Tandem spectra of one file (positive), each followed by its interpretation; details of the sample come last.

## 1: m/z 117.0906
58.0430 37
59.0498 100 C3H7O+
63.9309 40
75.0263 91
89.0599 99 C4H9O2+
ID: Composition C6H13O2+; not identified further. May be an in-source fragment. Eluted at 681 s.

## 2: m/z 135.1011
59.0497 2
73.0653 100 C4H9O+
74.0688 3
89.0600 26 C4H9O2+
104.0751 1
117.0904 2
125.8491 2
ID: Composition C6H15O3+; not identified further. Likely class: Organooxygen compounds. Eluted at 685 s.

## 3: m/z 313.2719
55.0548 6 C4H7+
57.0340 17 C3H5O+
57.0705 41 C4H9+
60.0611 2
67.0547 17 C5H7+
69.0704 7 C5H9+
71.0862 26 C5H11+
81.0702 25 C6H9+
83.0858 15 C6H11+
85.1016 16 C6H13+
89.0598 5
91.0544 100 C7H7+
95.0858 45 C7H11+
97.1015 13 C7H13+
103.0756 4 C5H11O2+
109.1011 18 C8H13+
123.1170 4 C9H15+
137.0009 3
137.1318 4
149.0229 47
257.2476 5 C16H33O2+
258.2524 3
313.2720 56 C19H37O3+ precursor
ID: Composition C19H37O3+; not identified further. Eluted at 685 s.

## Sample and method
Organisms in the study include: Bacteria, Fungi
MS platform: Q Exactive Plus
Preparation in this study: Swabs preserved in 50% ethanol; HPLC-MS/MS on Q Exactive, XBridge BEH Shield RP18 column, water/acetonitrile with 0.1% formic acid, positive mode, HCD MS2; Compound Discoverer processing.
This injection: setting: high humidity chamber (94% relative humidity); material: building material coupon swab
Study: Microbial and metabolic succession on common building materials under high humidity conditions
Keywords: metabolomics, built environment
